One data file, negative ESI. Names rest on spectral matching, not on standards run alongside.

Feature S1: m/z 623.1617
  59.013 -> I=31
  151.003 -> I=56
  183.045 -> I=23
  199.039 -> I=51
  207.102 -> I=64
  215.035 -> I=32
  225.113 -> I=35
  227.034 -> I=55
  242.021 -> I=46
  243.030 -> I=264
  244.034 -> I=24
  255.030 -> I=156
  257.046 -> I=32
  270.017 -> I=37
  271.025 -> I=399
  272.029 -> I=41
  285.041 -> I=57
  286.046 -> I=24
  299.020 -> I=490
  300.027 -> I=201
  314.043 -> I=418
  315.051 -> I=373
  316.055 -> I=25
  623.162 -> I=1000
Neutral formula C28H32O16 ([M-H]-); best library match isorhamnetin-3-O-rutinoside, SMILES COc1cc(-c2oc3cc(O)cc(O)c3c(=O)c2OC2OC(COC3OC(C)C(O)C(O)C3O)C(O)C(O)C2O)ccc1O. Alternative with the same formula: COc1cc(-c2oc3cc(O)cc(O)c3c(=O)c2OCC2OC(OC3OC(C)C(O)C(O)C3O)C(O)C(O)C2O)ccc1O. Collision energy 27.5.
Peak assignments: 183.045 C12H7O2-; 215.035 C12H7O4-; 227.034 C13H7O4-; 243.030 C13H7O5-; 257.046 C14H9O5-; 285.041 C15H9O6-; 314.043 C16H10O7-•; 315.051 C16H11O7-; 623.162 C28H31O16- precursor

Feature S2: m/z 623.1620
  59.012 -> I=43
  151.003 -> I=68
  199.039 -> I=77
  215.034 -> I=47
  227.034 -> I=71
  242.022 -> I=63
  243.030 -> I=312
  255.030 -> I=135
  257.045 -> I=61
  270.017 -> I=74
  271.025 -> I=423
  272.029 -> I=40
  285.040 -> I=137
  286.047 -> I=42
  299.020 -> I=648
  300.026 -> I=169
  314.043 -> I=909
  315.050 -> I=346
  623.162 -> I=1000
C28H32O16, seen as [M-H]-. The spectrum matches isorhamnetin-3-O-rutinoside, COc1cc(-c2oc3cc(O)cc(O)c3c(=O)c2OC2OC(COC3OC(C)C(O)C(O)C3O)C(O)C(O)C2O)ccc1O (MSI level 2). The isomer Isorhamnetin 3-O-neohesperidoside (COc1cc(-c2oc3cc(O)cc(O)c3c(=O)c2OC2OC(CO)C(O)C(O)C2OC2OC(C)C(O)C(O)C2O)ccc1O) fits about as well. Belongs to Phenylpropanoids and polyketides > Flavonoids. Collision energy 27.5.
Peak assignments: 199.039 C12H7O3-; 227.034 C13H7O4-; 243.030 C13H7O5-; 257.045 C14H9O5-; 285.040 C15H9O6-; 314.043 C16H10O7-•; 623.162 C28H31O16- precursor

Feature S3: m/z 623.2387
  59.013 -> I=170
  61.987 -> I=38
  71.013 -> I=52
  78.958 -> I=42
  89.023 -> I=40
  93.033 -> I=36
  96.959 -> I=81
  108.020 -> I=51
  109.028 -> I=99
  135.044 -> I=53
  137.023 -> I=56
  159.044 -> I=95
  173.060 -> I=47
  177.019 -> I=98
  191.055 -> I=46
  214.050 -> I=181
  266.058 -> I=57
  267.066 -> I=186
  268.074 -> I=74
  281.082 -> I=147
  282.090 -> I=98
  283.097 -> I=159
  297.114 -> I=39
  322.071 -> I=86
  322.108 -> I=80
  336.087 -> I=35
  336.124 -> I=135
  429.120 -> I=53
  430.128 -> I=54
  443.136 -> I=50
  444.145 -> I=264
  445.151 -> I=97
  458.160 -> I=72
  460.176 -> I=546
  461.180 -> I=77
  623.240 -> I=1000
C36H35N2O8-; most likely C36H36N2O8 as [M-H]-. No structure assigned. (p = 0.98). Collision energy 27.5.
Peak assignments: 159.044 C10H7O2-; 214.050 C12H8NO3-; 266.058 C16H10O4-•; 267.066 C16H11O4-; 268.074 C16H12O4-•; 281.082 C17H13O4-; 282.090 C17H14O4-•; 283.097 C17H15O4-; 297.114 C18H17O4-; 322.108 C19H16NO4-; 336.124 C20H18NO4-; 444.145 C26H22NO6-; 460.176 C27H26NO6-; 623.240 C36H35N2O8- precursor

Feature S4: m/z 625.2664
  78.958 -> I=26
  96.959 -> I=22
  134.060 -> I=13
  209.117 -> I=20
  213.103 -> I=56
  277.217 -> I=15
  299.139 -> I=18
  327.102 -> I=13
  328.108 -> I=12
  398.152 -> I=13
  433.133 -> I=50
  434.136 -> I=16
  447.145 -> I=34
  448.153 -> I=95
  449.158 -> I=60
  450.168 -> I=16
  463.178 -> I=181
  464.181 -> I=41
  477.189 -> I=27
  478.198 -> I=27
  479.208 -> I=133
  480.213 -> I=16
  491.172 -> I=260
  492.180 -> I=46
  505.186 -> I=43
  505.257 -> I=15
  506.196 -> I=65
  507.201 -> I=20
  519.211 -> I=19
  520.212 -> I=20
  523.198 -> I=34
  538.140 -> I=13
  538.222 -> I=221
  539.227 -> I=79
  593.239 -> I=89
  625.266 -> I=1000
C35H37N4O7-; most likely C35H38N4O7 as [M-H]-. No structure assigned. (p = 0.94). Collision energy 27.5.
Peak assignments: 213.103 C13H13N2O-; 398.152 C24H20N3O3-; 433.133 C28H19NO4-•; 449.158 C24H23N3O6-•; 450.168 C24H24N3O6-; 478.198 C26H28N3O6-; 491.172 C29H23N4O4-; 492.180 C29H24N4O4-•; 505.186 C27H27N3O7-•; 506.196 C30H26N4O4-•; 523.198 C30H27N4O5-; 538.222 C31H30N4O5-•; 625.266 C35H37N4O7- precursor

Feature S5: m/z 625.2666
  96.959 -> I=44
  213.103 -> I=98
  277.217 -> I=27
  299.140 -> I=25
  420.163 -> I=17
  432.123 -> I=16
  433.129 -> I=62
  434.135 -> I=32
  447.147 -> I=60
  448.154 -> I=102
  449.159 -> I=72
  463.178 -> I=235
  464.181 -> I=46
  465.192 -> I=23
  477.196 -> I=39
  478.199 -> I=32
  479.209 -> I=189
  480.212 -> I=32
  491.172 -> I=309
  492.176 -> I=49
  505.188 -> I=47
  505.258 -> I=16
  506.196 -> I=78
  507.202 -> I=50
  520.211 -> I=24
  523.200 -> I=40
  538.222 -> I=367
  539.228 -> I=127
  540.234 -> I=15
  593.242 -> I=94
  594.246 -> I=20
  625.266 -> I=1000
C35H37N4O7-; most likely C35H38N4O7 as [M-H]-. No structure assigned. (p = 0.94). Collision energy 27.5.
Peak assignments: 213.103 C13H13N2O-; 299.140 C17H19N2O3-; 433.129 C25H21O7-; 434.135 C23H20N3O6-; 447.147 C27H19N4O3-; 449.159 C24H23N3O6-•; 465.192 C27H29O7-; 477.196 C31H27NO4-•; 478.199 C26H28N3O6-; 479.209 C29H27N4O3-; 491.172 C29H23N4O4-; 505.188 C30H25N4O4-; 506.196 C30H26N4O4-•; 507.202 C27H29N3O7-•; 520.211 C28H30N3O7-; 523.200 C30H27N4O5-; 538.222 C31H30N4O5-•; 593.242 C34H33N4O6-; 625.266 C35H37N4O7- precursor

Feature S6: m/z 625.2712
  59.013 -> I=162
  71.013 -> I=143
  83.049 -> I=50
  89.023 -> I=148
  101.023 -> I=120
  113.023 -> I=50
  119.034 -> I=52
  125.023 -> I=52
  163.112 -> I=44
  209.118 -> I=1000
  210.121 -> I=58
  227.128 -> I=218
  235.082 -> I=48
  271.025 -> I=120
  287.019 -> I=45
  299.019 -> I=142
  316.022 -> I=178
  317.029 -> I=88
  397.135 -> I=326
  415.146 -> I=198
Ion formula C27H45O16-; adduct and structure open. (p = 0.98). Collision energy 27.5.
Peak assignments: 209.118 C12H17O3-; 227.128 C12H19O4-; 235.082 C9H15O7-; 316.022 C15H8O8-•; 397.135 C15H25O12-; 415.146 C15H27O13-

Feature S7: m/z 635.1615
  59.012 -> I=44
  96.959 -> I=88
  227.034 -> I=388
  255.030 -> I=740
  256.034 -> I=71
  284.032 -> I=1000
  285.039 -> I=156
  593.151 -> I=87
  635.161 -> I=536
C29H31O16-; most likely C29H32O16 as [M-H]-. No structure assigned. Likely class: Flavonoids. (p = 0.99). Collision energy 27.5.
Peak assignments: 227.034 C13H7O4-; 284.032 C15H8O6-•; 593.151 C27H29O15-; 635.161 C29H31O16- precursor
Candidates for C29H32O16 [M-H]-, with the chance of each: CC(=O)OCC1OC(Oc2c(-c3ccc(O)cc3)oc3cc(O)cc(O)c3c2=O)C(OC2OC(C)C(O)C(O)C2O)C(O)C1O (in silico): 0.13; Multiflorin A, CC(=O)OCC1OC(OC2C(C)OC(Oc3c(-c4ccc(O)cc4)oc4cc(O)cc(O)c4c3=O)C(O)C2O)C(O)C(O)C1O: 0.04; something else: 0.83

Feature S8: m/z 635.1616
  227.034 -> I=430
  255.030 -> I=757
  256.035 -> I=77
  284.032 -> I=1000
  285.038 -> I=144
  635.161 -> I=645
C29H31O16-; most likely C29H32O16 as [M-H]-. No structure assigned. (p = 1.00). Collision energy 27.5.
Peak assignments: 227.034 C13H7O4-; 284.032 C15H8O6-•; 635.161 C29H31O16- precursor
Candidates for C29H32O16 [M-H]-, with the chance of each: CC(=O)OCC1OC(Oc2c(-c3ccc(O)cc3)oc3cc(O)cc(O)c3c2=O)C(OC2OC(C)C(O)C(O)C2O)C(O)C1O (in silico): 0.13; Multiflorin A, CC(=O)OCC1OC(OC2C(C)OC(Oc3c(-c4ccc(O)cc4)oc4cc(O)cc(O)c4c3=O)C(O)C2O)C(O)C(O)C1O: 0.04; something else: 0.83

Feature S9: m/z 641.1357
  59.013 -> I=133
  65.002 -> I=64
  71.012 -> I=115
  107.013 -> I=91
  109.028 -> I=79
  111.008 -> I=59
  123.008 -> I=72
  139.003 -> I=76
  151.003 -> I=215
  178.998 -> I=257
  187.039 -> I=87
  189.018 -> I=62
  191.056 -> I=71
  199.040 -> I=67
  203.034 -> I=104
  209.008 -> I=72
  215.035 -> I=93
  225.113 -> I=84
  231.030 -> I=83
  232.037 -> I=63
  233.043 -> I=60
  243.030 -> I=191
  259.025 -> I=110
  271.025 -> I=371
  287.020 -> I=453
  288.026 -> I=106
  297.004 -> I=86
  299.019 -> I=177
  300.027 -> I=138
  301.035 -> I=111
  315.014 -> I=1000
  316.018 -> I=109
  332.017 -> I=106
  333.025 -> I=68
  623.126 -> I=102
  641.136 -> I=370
C27H29O18-; most likely C27H30O18 as [M-H]-. No structure assigned. (p = 0.99). Collision energy 27.5.
Peak assignments: 187.039 C11H7O3-; 191.056 C7H11O6-; 199.040 C12H7O3-; 215.035 C12H7O4-; 225.113 C12H17O4-; 231.030 C12H7O5-; 243.030 C13H7O5-; 259.025 C13H7O6-; 301.035 C15H9O7-; 332.017 C15H8O9-•; 333.025 C15H9O9-; 623.126 C27H27O17-; 641.136 C27H29O18- precursor

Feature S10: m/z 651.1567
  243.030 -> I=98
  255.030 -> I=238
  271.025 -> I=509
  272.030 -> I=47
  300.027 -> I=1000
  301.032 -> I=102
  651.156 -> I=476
C29H31O17-; most likely C29H32O17 as [M-H]-. No structure assigned. Likely class: Flavonoids. (p = 1.00). Collision energy 27.5.
Peak assignments: 243.030 C13H7O5-; 300.027 C15H8O7-•; 651.156 C29H31O17- precursor

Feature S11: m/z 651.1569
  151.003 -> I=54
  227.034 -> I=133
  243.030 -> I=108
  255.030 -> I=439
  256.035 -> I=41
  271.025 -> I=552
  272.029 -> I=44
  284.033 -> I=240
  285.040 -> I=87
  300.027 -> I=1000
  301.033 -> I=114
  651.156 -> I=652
C29H31O17-; most likely C29H32O17 as [M-H]-. No structure assigned. (p = 0.99). Collision energy 27.5.
Peak assignments: 227.034 C13H7O4-; 243.030 C13H7O5-; 284.033 C15H8O6-•; 300.027 C15H8O7-•; 651.156 C29H31O17- precursor

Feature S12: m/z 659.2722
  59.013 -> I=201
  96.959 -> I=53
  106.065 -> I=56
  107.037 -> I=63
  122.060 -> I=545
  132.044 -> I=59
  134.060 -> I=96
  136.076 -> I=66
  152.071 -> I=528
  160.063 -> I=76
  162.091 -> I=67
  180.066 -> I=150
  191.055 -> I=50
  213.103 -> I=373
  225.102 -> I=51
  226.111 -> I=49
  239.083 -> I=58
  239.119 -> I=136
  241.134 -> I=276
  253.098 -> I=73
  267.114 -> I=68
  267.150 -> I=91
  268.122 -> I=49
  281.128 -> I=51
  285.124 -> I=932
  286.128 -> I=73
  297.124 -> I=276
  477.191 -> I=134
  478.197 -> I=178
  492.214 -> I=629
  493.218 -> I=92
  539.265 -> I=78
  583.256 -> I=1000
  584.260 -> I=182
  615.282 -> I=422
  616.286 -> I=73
C35H39N4O9-; most likely C35H40N4O9 as [M-H]-. No structure assigned. (p = 1.00). Collision energy 27.5.
Peak assignments: 107.037 C4H3N4-; 122.060 C5H6N4-•; 152.071 C6H8N4O-•; 180.066 C9H10NO3-; 213.103 C13H13N2O-; 239.083 C14H11N2O2-; 239.119 C15H15N2O-; 241.134 C15H17N2O-; 253.098 C15H13N2O2-; 267.114 C16H15N2O2-; 267.150 C17H19N2O-; 285.124 C16H17N2O3-; 297.124 C17H17N2O3-; 477.191 C26H27N3O6-•; 478.197 C23H30N2O9-•; 492.214 C27H30N3O6-; 583.256 C33H35N4O6-; 615.282 C34H39N4O7-

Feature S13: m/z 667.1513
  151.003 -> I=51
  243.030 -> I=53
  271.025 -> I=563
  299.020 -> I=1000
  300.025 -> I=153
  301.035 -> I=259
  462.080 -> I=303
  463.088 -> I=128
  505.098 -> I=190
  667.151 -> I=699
C29H31O18-; most likely C29H32O18 as [M-H]-. No structure assigned. (p = 0.99). Collision energy 27.5.
Peak assignments: 243.030 C13H7O5-; 301.035 C15H9O7-; 462.080 C21H18O12-•; 463.088 C21H19O12-; 505.098 C23H21O13-; 667.151 C29H31O18- precursor
Candidates for C29H32O18 [M-H]-, with the chance of each: CC(=O)OCC1OC(Oc2c(-c3ccc(O)c(O)c3)oc3cc(OC4OC(CO)C(O)C(O)C4O)cc(O)c3c2=O)C(O)C(O)C1O (in silico): 0.12; CC(=O)OC1C(Oc2c(-c3ccc(O)c(O)c3)oc3cc(OC4OC(CO)C(O)C(O)C4O)cc(O)c3c2=O)OC(CO)C(O)C1O (in silico): 0.06; something else: 0.82

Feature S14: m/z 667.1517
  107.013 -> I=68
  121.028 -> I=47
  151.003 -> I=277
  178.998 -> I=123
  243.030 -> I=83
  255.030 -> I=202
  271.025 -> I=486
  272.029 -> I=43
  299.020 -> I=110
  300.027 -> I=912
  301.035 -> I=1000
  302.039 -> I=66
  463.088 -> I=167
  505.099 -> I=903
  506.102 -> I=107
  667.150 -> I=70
C29H31O18-; most likely C29H32O18 as [M-H]-. No structure assigned. Likely class: Flavonoids. (p = 0.99). Collision energy 27.5.
Peak assignments: 243.030 C13H7O5-; 300.027 C15H8O7-•; 301.035 C15H9O7-; 463.088 C21H19O12-; 505.099 C23H21O13-; 667.150 C29H31O18- precursor

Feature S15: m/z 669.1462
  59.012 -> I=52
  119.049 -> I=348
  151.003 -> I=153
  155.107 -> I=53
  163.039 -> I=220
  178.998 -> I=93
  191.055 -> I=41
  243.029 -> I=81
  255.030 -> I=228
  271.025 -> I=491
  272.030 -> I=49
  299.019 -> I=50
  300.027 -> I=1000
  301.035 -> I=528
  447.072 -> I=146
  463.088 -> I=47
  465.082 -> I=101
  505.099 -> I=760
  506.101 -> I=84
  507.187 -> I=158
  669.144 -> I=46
C32H29O16-; most likely C32H30O16 as [M-H]-. No structure assigned. (p = 0.91). Collision energy 27.5.
Peak assignments: 243.029 C13H7O5-; 300.027 C15H8O7-•; 301.035 C15H9O7-; 447.072 C24H15O9-; 463.088 C21H19O12-; 465.082 C24H17O10-; 505.099 C23H21O13-; 669.144 C32H29O16- precursor
Candidates for C32H30O16 [M-H]-, with the chance of each: COc1cc(C=CC(=O)OCC2OC(Oc3c(-c4ccc(O)c(O)c4)oc4cc(O)cc(O)c4c3=O)C(O)C(O)C2O)cc(OC)c1O: 0.10; COc1cc(C=CC(=O)OC2C(Oc3c(-c4ccc(O)c(O)c4)oc4cc(O)cc(O)c4c3=O)OC(CO)C(O)C2O)cc(OC)c1O: 0.08; something else: 0.82

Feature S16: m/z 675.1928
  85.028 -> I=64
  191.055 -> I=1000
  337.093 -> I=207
Ion formula C32H35O16-; adduct and structure open. (p = 0.99). Collision energy 27.5.
Peak assignments: 191.055 C7H11O6-; 337.093 C16H17O8-

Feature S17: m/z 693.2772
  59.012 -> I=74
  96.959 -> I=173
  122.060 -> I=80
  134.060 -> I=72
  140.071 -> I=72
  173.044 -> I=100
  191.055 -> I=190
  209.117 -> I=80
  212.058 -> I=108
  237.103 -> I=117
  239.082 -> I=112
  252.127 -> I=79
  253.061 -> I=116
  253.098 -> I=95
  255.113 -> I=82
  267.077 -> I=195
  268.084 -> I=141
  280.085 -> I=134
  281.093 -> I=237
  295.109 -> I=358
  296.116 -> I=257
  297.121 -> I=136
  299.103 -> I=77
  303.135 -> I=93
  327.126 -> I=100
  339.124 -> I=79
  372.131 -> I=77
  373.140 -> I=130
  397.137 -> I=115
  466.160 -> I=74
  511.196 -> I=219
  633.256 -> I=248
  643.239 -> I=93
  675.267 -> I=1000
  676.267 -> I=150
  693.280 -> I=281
Ion formula C35H41N4O11-; adduct and structure open. (p = 0.91). Collision energy 27.5.
Peak assignments: 173.044 C5H7N3O4-•; 212.058 C12H8N2O2-•; 237.103 C15H13N2O-; 239.082 C14H11N2O2-; 253.061 C14H9N2O3-; 253.098 C15H13N2O2-; 267.077 C15H11N2O3-; 268.084 C12H14NO6-; 281.093 C16H13N2O3-; 295.109 C17H15N2O3-; 296.116 C17H16N2O3-•; 297.121 C12H17N4O5-; 303.135 C16H19N2O4-; 327.126 C20H15N4O-; 339.124 C20H19O5-; 372.131 C16H22NO9-; 397.137 C16H21N4O8-; 511.196 C26H29N3O8-•; 633.256 C33H37N4O9-; 675.267 C35H39N4O10-; 693.280 C35H41N4O11- precursor

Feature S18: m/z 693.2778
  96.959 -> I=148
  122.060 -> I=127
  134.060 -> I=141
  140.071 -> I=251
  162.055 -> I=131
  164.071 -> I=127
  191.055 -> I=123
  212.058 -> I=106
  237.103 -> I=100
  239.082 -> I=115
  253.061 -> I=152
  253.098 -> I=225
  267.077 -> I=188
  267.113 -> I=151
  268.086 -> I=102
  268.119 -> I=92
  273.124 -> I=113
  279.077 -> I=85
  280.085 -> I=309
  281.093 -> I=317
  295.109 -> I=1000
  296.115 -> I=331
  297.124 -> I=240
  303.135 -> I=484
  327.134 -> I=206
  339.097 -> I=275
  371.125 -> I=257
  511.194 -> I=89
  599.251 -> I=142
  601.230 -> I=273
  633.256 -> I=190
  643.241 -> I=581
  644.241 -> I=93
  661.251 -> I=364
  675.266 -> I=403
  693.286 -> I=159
Ion formula C35H41N4O11-; adduct and structure open. (p = 0.91). Collision energy 27.5.
Peak assignments: 122.060 C5H6N4-•; 134.060 C6H6N4-•; 140.071 C5H8N4O-•; 162.055 C7H6N4O-•; 237.103 C15H13N2O-; 239.082 C14H11N2O2-; 253.061 C14H9N2O3-; 253.098 C15H13N2O2-; 267.077 C15H11N2O3-; 267.113 C16H15N2O2-; 268.086 C15H12N2O3-•; 268.119 C13H18NO5-; 273.124 C15H17N2O3-; 279.077 C16H11N2O3-; 280.085 C16H12N2O3-•; 281.093 C16H13N2O3-; 295.109 C17H15N2O3-; 297.124 C17H17N2O3-; 303.135 C16H19N2O4-; 339.097 C15H17NO8-•; 371.125 C19H19N2O6-; 511.194 C23H31N2O11-; 601.230 C32H33N4O8-; 633.256 C33H37N4O9-; 643.241 C34H35N4O9-; 661.251 C34H37N4O10-; 675.266 C35H39N4O10-; 693.286 C35H41N4O11- precursor

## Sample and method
Species named by the depositors: Vachellia farnesiana
Mass spectrometer: Q Exactive
Project: Reference metabolome of Vachellia farnesiana, several tissues, redundant spectra removed
